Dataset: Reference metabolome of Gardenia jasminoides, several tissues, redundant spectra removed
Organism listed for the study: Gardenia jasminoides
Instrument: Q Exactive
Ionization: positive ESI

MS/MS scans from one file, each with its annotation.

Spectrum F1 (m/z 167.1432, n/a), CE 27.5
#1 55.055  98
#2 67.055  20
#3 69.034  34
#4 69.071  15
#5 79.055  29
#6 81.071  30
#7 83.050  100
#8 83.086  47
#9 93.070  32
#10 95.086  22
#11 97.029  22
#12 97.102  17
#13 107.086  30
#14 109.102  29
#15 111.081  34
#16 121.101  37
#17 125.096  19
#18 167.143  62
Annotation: Peaks explained: 83.086 C6H11+, 83.050 C5H7O+, 55.055 C4H7+. Ion C11H19O+, likely [M+H]+ of C11H18O; structure open.

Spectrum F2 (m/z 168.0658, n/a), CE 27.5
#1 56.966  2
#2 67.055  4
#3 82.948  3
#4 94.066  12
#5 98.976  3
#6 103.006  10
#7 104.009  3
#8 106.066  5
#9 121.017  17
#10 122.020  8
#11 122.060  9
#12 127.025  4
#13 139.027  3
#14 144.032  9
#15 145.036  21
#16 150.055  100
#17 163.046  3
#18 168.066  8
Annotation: Assigned ions: 150.055 C8H8NO2+, 122.060 C7H8NO+, 106.066 C7H8N+, 94.066 C6H8N+, 67.055 C5H7+. Ion C8H10NO3+, likely [M+H]+ of C8H9NO3; structure open.
Chance of each structure for C8H9NO3 [M+H]+: Pyridoxal, Cc1ncc(CO)c(C=O)c1O, p=26% | not listed, p=74%

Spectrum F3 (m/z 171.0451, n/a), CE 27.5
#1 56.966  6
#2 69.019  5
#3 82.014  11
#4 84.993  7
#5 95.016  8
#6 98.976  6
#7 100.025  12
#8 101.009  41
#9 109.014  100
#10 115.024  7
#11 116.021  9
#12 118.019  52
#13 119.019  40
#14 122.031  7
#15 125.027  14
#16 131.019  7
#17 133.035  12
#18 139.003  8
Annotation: No confident match or formula.

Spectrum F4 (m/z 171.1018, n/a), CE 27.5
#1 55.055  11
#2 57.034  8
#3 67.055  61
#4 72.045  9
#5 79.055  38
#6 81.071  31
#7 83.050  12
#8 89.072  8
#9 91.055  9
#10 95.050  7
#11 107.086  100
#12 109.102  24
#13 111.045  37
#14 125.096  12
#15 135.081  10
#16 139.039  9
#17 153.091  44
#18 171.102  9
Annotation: Assigned ions: 107.086 C8H11+, 67.055 C5H7+. Ion C9H15O3+, likely [M+H]+ of C9H14O3; structure open.

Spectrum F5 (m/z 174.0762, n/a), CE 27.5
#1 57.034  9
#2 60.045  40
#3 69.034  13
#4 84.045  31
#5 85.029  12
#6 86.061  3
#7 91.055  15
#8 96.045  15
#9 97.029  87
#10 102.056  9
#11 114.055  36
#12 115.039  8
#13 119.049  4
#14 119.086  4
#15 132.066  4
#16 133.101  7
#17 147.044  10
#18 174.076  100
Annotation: Assigned ions: 114.055 C5H8NO2+, 97.029 C5H5O2+, 96.045 C5H6NO+, 84.045 C4H6NO+, 69.034 C4H5O+, 60.045 C2H6NO+. The ion is C7H12NO4+. Likely class: Organooxygen compounds.

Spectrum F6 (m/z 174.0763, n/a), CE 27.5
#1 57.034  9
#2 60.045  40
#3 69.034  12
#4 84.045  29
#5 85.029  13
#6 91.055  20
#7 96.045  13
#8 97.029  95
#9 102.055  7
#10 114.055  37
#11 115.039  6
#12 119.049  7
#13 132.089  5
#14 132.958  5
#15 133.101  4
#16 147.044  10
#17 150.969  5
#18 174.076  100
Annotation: Fragment formulas: 114.055 C5H8NO2+, 97.029 C5H5O2+, 60.045 C2H6NO+. The ion is C7H12NO4+. Likely class: Organooxygen compounds.

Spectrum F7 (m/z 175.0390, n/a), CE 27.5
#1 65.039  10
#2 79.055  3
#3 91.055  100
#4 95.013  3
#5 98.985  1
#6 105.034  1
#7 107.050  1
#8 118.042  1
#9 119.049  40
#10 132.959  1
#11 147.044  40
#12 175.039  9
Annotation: Fragments: 147.044 C9H7O2+, 91.055 C7H7+. The ion is C10H7O3+.

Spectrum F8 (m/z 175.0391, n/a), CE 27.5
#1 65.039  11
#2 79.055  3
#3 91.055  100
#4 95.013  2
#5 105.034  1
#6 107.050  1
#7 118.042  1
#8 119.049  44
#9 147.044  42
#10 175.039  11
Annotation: Main product ions: 147.044 C9H7O2+, 119.049 C8H7O+, 91.055 C7H7+. The ion is C10H7O3+.
